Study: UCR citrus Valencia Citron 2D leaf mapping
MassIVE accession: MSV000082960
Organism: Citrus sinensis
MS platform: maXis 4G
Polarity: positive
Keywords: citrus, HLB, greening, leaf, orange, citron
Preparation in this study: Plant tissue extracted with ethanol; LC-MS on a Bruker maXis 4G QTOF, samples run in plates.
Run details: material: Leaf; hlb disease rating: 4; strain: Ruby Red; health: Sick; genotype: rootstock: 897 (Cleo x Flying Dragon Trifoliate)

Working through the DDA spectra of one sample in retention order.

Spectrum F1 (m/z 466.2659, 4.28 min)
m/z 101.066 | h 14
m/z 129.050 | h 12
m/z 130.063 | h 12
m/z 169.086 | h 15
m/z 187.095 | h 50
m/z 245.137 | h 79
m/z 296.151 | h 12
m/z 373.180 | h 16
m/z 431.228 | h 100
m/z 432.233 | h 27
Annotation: No confident match or formula.

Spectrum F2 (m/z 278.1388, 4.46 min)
m/z 131.050 | h 19 | id C9H7O+
m/z 161.062 | h 7
m/z 189.055 | h 100 | id C11H9O3+ (C4H11NO lost)
m/z 190.057 | h 6
m/z 192.142 | h 10
m/z 220.138 | h 10
m/z 243.100 | h 21
m/z 244.106 | h 10
m/z 261.108 | h 37
m/z 262.112 | h 6
Annotation: Ion formula C15H20NO4+; adduct and structure open. Class: Coumarins and derivatives.

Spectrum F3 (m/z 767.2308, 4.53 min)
m/z 226.119 | h 4
m/z 395.056 | h 7
m/z 395.112 | h 100 | id C22H19O7+
m/z 396.113 | h 11
m/z 397.107 | h 4 | id C25H17O5+
m/z 413.128 | h 3
m/z 509.306 | h 3
m/z 753.430 | h 10
m/z 754.433 | h 3
m/z 767.232 | h 7 | id C40H40NaO14+ precursor
Annotation: Ion formula C40H40NaO14+; adduct and structure open.

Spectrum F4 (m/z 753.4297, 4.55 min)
m/z 198.124 | h 14 | id C9H16N3O2+
m/z 217.134 | h 11 | id C13H17N2O+
m/z 226.119 | h 49 | id C10H16N3O3+
m/z 245.128 | h 14 | id C14H17N2O2+
m/z 339.207 | h 11 | id C21H27N2O2+
m/z 396.225 | h 22 | id C18H30N5O5+
m/z 481.315 | h 11
m/z 509.311 | h 15 | id C28H45O8+
m/z 640.346 | h 16 | id C32H46N7O7+
m/z 753.429 | h 100 | id C38H57N8O8+ precursor
Annotation: C38H57N8O8+; most likely C38H56N8O8 as [M+H]+. No structure assigned. Class: Carboxylic acids and derivatives.

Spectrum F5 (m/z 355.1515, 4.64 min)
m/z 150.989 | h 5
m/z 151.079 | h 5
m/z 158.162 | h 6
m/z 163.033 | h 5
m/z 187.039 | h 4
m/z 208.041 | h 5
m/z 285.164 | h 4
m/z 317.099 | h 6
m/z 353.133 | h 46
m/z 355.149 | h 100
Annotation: No confident match or formula.

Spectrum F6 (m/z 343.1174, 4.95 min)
m/z 133.064 | h 3 | id C9H9O+
m/z 181.012 | h 4
m/z 270.049 | h 3
m/z 285.074 | h 6
m/z 313.071 | h 50 | id C17H13O6+ (C2H6 lost)
m/z 314.073 | h 7
m/z 315.079 | h 2
m/z 328.083 | h 4
m/z 329.096 | h 4
m/z 343.119 | h 100 | id C19H19O6+ precursor
Annotation: C19H19O6+; most likely C19H18O6 as [M+H]+. No structure assigned.
Chance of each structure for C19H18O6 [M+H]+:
6-Demethoxytangeretin, COc1ccc(-c2cc(=O)c3c(OC)cc(OC)c(OC)c3o2)cc1 (0.42)
Scutellarein tetramethyl ether, COc1ccc(-c2cc(=O)c3c(OC)c(OC)c(OC)cc3o2)cc1 (0.04)
none of these (0.54)

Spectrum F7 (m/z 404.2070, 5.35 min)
m/z 105.070 | h 100 | id C8H9+
m/z 106.073 | h 8
m/z 121.065 | h 44 | id C8H9O+
m/z 122.067 | h 5
m/z 129.054 | h 12 | id C6H9O3+
m/z 147.066 | h 12 | id C6H11O4+
m/z 267.123 | h 32 | id C14H19O5+
m/z 268.128 | h 6
m/z 387.181 | h 86 | id C22H27O6+ (NH3 lost)
m/z 388.186 | h 12
Annotation: C22H30NO6+; most likely C22H26O6 as [M+NH4]+. No structure assigned.
Chance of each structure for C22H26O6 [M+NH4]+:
Cc1ccc(C2OC3COC(c4ccc(C)cc4)OC3C(C(O)CO)O2)cc1 (0.47)
Cc1cccc(C2OC3COC(c4cccc(C)c4)OC3C(C(O)CO)O2)c1 (0.06)
Cc1ccccc1C1OC2COC(c3ccccc3C)OC2C(C(O)CO)O1 (0.05)
Cc1ccc(C2OCC(C3OC(c4ccc(C)cc4)OC3C(O)CO)O2)cc1 (0.04)
none of these (0.38)

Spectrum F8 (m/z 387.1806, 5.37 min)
m/z 81.033 | h 1
m/z 105.070 | h 100 | id C8H9+
m/z 106.073 | h 4
m/z 111.044 | h 3
m/z 119.049 | h 2
m/z 121.065 | h 22 | id C8H9O+
m/z 129.054 | h 6 | id C6H9O3+
m/z 147.065 | h 6 | id C6H11O4+
m/z 267.123 | h 4
m/z 387.180 | h 12 | id C22H27O6+ precursor
Annotation: Ion formula C22H27O6+; adduct and structure open.

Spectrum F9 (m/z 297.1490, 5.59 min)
m/z 79.056 | h 7
m/z 83.049 | h 7 | id C5H7O+
m/z 135.119 | h 10
m/z 136.119 | h 11
m/z 163.039 | h 100 | id C9H7O3+
m/z 201.048 | h 9
m/z 215.062 | h 9
m/z 227.074 | h 9
m/z 229.086 | h 21 | id C14H13O3+ (C5H8 lost)
m/z 273.962 | h 13
Annotation: Ion formula C19H21O3+; adduct and structure open.

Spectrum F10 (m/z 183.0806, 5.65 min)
m/z 77.031 | h 3
m/z 81.108 | h 7
m/z 97.968 | h 5
m/z 105.033 | h 95 | id C7H5O+ benzoyl
m/z 106.029 | h 4
m/z 132.977 | h 3
m/z 141.942 | h 3
m/z 159.968 | h 16
m/z 177.977 | h 5
m/z 183.081 | h 100 | id C13H11O+ precursor
Annotation: C13H10O, seen as [M+H]+; assigned to Benzophenone, O=C(c1ccccc1)c1ccccc1. Class: Benzene and substituted derivatives.
Chance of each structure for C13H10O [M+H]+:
Benzophenone, O=C(c1ccccc1)c1ccccc1 (0.91)
none of these (0.09)

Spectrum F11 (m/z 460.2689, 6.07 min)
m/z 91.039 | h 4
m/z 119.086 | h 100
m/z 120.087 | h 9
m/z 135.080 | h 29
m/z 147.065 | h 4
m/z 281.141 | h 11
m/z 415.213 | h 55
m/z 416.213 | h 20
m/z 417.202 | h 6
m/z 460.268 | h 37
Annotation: No annotation.

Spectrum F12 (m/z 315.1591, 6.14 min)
m/z 93.070 | h 12 | id C7H9+
m/z 107.085 | h 13 | id C8H11+
m/z 135.117 | h 45 | id C10H15+
m/z 136.121 | h 5
m/z 153.128 | h 20 | id C10H17O+
m/z 163.039 | h 100 | id C9H7O3+
m/z 164.042 | h 9
m/z 175.039 | h 10 | id C10H7O3+
m/z 199.039 | h 5 | id C12H7O3+
m/z 297.149 | h 6 | id C19H21O3+ (H2O lost)
Annotation: C19H23O4+; most likely C19H22O4 as [M+H]+. No structure assigned.
Chance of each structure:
CC(=CCOc1ccc2ccc(=O)oc2c1)CCC1OC1(C)C as [M+H]+ (0.13)
Marmin, CC(=CCOc1ccc2ccc(=O)oc2c1)CCC(O)C(C)(C)O as [M+H-H2O]+ (0.12)
C=C(C)C(O)CCC(C)=CCOc1ccc2ccc(=O)oc2c1 as [M+H]+ (0.06)
7-(8-hydroxy-3,7-dimethylocta-2,6-dienoxy)chromen-2-one, CC(=CCCC(C)=CCOc1ccc2ccc(=O)oc2c1)CO as [M+H]+ (0.03)
none of these (0.66)

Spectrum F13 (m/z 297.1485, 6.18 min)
m/z 93.070 | h 23 | id C7H9+
m/z 107.085 | h 24 | id C8H11+
m/z 135.117 | h 100 | id C10H15+
m/z 163.039 | h 86 | id C9H7O3+
m/z 175.039 | h 36 | id C10H7O3+
m/z 189.054 | h 11 | id C11H9O3+
m/z 199.039 | h 22 | id C12H7O3+ (C7H14 lost)
m/z 201.054 | h 13 | id C12H9O3+ (C7H12 lost)
m/z 213.054 | h 18 | id C13H9O3+ (C6H12 lost)
m/z 297.148 | h 49 | id C19H21O3+ precursor
Annotation: Ion formula C19H21O3+; adduct and structure open. Class: Prenol lipids.

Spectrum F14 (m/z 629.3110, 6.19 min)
m/z 135.117 | h 36 | id C10H15+
m/z 136.120 | h 5
m/z 153.128 | h 100 | id C10H17O+
m/z 154.130 | h 11
m/z 163.039 | h 98 | id C9H7O3+
m/z 164.042 | h 8
m/z 175.040 | h 5 | id C10H7O3+
m/z 297.147 | h 25
m/z 315.159 | h 14 | id C19H23O4+
m/z 629.316 | h 12 | id C38H45O8+ precursor
Annotation: Ion formula C38H45O8+; adduct and structure open.

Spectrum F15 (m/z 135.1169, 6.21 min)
m/z 79.057 | h 6
m/z 93.070 | h 16 | id C7H9+ (C3H6 lost)
m/z 105.050 | h 3
m/z 107.085 | h 14 | id C8H11+ (C2H4 lost)
m/z 133.108 | h 4
m/z 135.118 | h 100 | id C10H15+ precursor
Annotation: Ion formula C10H15+; adduct and structure open.
Chance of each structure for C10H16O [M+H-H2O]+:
Pinocarveol, C=C1C(O)CC2CC1C2(C)C (0.06)
Verbenol, CC1=CC(O)C2CC1C2(C)C (0.05)
Myrtenol, CC1(C)C2CC=C(CO)C1C2 (0.05)
none of these (0.84)

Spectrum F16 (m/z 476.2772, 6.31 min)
m/z 81.072 | h 7
m/z 93.070 | h 8 | id C7H9+
m/z 121.101 | h 3
m/z 159.109 | h 5
m/z 161.110 | h 3
m/z 232.952 | h 3
m/z 280.088 | h 4
m/z 335.259 | h 100 | id C21H35O3+
m/z 336.262 | h 21
m/z 476.276 | h 21 | id C23H43NO7P+ precursor
Annotation: [M+H]+ of LPE 18:3, C23H42NO7P (rule-based lipid annotation).

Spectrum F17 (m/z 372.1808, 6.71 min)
m/z 81.069 | h 3
m/z 93.070 | h 3
m/z 135.117 | h 18 | id C10H15+
m/z 147.044 | h 6 | id C9H7O2+
m/z 153.128 | h 32 | id C10H17O+
m/z 159.044 | h 3
m/z 203.034 | h 100 | id C11H7O4+
m/z 204.037 | h 8
m/z 215.033 | h 11 | id C12H7O4+
m/z 337.143 | h 4 | id C21H21O4+ (H2O + NH3 lost)
Annotation: C21H26NO5+; most likely C21H22O5 as [M+NH4]+. No structure assigned.
Chance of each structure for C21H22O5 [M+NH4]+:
Epoxybergamottin, CC(=CCOc1c2ccoc2cc2oc(=O)ccc12)CCC1OC1(C)C (0.17)
none of these (0.83)

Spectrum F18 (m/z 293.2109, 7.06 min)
m/z 81.069 | h 17 | id C6H9+
m/z 83.048 | h 15 | id C5H7O+
m/z 95.047 | h 11
m/z 108.051 | h 15
m/z 117.070 | h 27 | id C9H9+
m/z 179.138 | h 14
m/z 247.206 | h 11 | id C17H27O+ (CH2O2 lost)
m/z 275.201 | h 100 | id C18H27O2+ (H2O lost)
m/z 276.207 | h 12
m/z 293.215 | h 24
Annotation: Ion formula C18H29O3+; adduct and structure open.

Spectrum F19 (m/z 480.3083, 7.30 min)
m/z 216.929 | h 8
m/z 308.290 | h 12
m/z 311.176 | h 7
m/z 311.258 | h 11 | id C19H35O3+
m/z 339.233 | h 8
m/z 339.288 | h 100
m/z 340.290 | h 14
m/z 360.999 | h 7
m/z 470.881 | h 7
m/z 480.306 | h 10 | id C23H47NO7P+ precursor
Annotation: [M+H]+ of LPE 18:1, C23H46NO7P (rule-based lipid annotation). The chain is known only by its carbons and double bonds.

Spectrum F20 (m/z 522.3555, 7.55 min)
m/z 104.102 | h 12
m/z 105.982 | h 9
m/z 124.998 | h 10
m/z 184.073 | h 100 | id C5H15NO4P+
m/z 193.131 | h 8
m/z 351.252 | h 8
m/z 447.142 | h 9
m/z 498.396 | h 8
m/z 507.496 | h 13
m/z 522.356 | h 78 | id C26H53NO7P+ precursor
Annotation: Ion formula C26H53NO7P+; adduct and structure open.
